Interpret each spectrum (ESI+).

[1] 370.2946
peak 57.0337 2.3
peak 60.0809 12.3 "C3H10N+"
peak 69.0700 2.4
peak 85.0283 100.0 "C4H5O2+"
peak 311.2212 4.5 "C18H31O4+ loss of C3H9N"
peak 370.2945 40.3 "precursor"
Call: [M+H]+ of CAR 14:1, C21H39NO4 (rule-based lipid annotation). Double-bond position and branching are not determined. Observed at 6.5 min.

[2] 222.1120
peak 58.0653 45.6 "C3H8N+ loss of C9H8O3"
peak 58.9613 5.6
peak 59.0728 6.4
peak 107.0490 9.2 "C7H7O+ loss of C5H9NO2"
peak 113.9334 5.0
peak 118.0411 11.4 "C8H6O+•"
peak 119.0490 47.8 "C8H7O+ loss of C4H9NO2"
peak 135.0439 26.1 "C8H7O2+ loss of C4H9NO"
peak 151.0281 5.2
peak 163.0384 15.6 "C9H7O3+ loss of C3H9N"
peak 178.1226 26.0 "C11H16NO+ loss of CO2"
peak 222.1120 100.0 "precursor"
Call: Ion formula C12H16NO3+; adduct and structure open. Observed at 6.6 min.

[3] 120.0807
peak 61.9634 3.7
peak 80.0679 3.2
peak 91.0542 4.4 "C7H7+ loss of CH3N"
peak 93.0447 3.5
peak 93.0697 9.1 "C7H9+ loss of HCN"
peak 103.0542 34.3 "C8H7+ loss of NH3"
peak 120.0807 100.0 "precursor"
Call: Ion formula C8H10N+; adduct and structure open. Possibly formed in the source. Observed at 6.5 min.

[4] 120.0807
peak 66.8816 3.5
peak 93.0701 8.5 "C7H9+ loss of HCN"
peak 103.0542 24.6 "C8H7+ loss of NH3"
peak 120.0807 100.0 "precursor"
Call: Ion formula C8H10N+; adduct and structure open. Observed at 6.6 min.

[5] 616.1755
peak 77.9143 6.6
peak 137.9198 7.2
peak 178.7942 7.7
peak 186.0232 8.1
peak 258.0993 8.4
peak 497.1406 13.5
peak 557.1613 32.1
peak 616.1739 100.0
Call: Not annotated. Observed at 6.4 min.

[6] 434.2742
peak 55.0544 3.0
peak 67.0544 5.2 "C5H7+"
peak 69.0698 35.6 "C5H9+"
peak 73.0075 2.9
peak 81.0698 4.5 "C6H9+"
peak 87.0439 13.9 "C4H7O2+"
peak 93.0698 5.9 "C7H9+"
peak 95.0853 3.1
peak 107.0853 4.4 "C8H11+"
peak 108.8503 3.6
peak 115.0389 13.4 "C5H7O3+"
peak 135.1170 17.2 "C10H15+"
peak 153.1270 9.2 "C10H17O+"
peak 201.1117 9.3 "C10H17O4+"
peak 208.0785 3.4
peak 217.1433 15.5 "C11H21O4+"
peak 285.2055 100.0 "C16H29O4+ loss of C5H11NO4"
peak 409.1113 3.6
Call: Likely formula C21H36O8 ([M+NH4]+, ion C21H40NO8+). Observed at 6.5 min.
Chance of each structure for C21H36O8 [M+NH4]+: CC(C)(COC(=O)CCCCCCCCCC(=O)O)COC(=O)CCCC(=O)O (in silico): 11%; other: 89%

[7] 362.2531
peak 55.0545 15.1 "C4H7+"
peak 67.0542 5.3 "C5H7+"
peak 69.0699 11.8 "C5H9+"
peak 79.0545 2.4
peak 81.0700 9.6 "C6H9+"
peak 83.0491 4.0
peak 83.0853 10.3 "C6H11+"
peak 93.0698 5.4 "C7H9+"
peak 95.0856 3.9
peak 97.0645 3.0
peak 97.1011 33.3 "C7H13+"
peak 107.0855 5.2 "C8H11+"
peak 111.1165 3.1
peak 121.1010 10.0 "C9H13+"
peak 125.0960 27.5 "C8H13O+"
peak 139.1116 35.7 "C9H15O+"
peak 157.1221 49.4 "C9H17O2+"
peak 171.1011 4.6 "C9H15O3+ loss of C9H21NO3"
peak 189.1119 100.0 "C9H17O4+ loss of C9H19NO2"
peak 263.2846 2.1
Call: Likely formula C18H32O6 ([M+NH4]+, ion C18H36NO6+). Class: Fatty Acyls. Observed at 6.4 min.
Chance of each structure for C18H32O6 [M+NH4]+: O=C(O)CCCCCCCCOC(=O)CCCCCCCC(=O)O (in silico): 10%; other: 90%

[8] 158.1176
peak 51.9556 5.2
peak 56.0497 44.3 "C3H6N+ loss of C5H10O2"
peak 57.0701 11.6 "C4H9+ loss of C4H7NO2"
peak 57.0825 6.0
peak 69.0699 13.5 "C5H9+ loss of C3H7NO2"
peak 70.0650 16.9 "C4H8N+ loss of C4H8O2"
peak 72.0807 19.6 "C4H10N+ loss of C4H6O2"
peak 86.0963 36.0 "C5H12N+ loss of C3H4O2"
peak 98.0962 15.2 "C6H12N+ loss of C2H4O2"
peak 102.0549 26.8 "C4H8NO2+ loss of C4H8"
peak 102.0913 20.8 "C5H12NO+ loss of C3H4O"
peak 112.0753 7.3 "C6H10NO+ loss of C2H6O"
peak 112.1120 100.0 "C7H14N+ loss of CH2O2"
peak 158.1180 13.5 "precursor"
Call: Likely formula C8H15NO2 ([M+H]+, ion C8H16NO2+). Observed at 6.6 min.

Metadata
Sample origin: Mus musculus
Mass spectrometer: Q Exactive
Study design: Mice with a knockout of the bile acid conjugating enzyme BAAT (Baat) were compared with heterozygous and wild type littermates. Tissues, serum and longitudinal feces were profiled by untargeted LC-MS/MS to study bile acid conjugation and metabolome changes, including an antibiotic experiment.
Material: blood serum
Extract: 70% methanol
Genotype: wild type
Title: BAAT knockout mouse metabolome
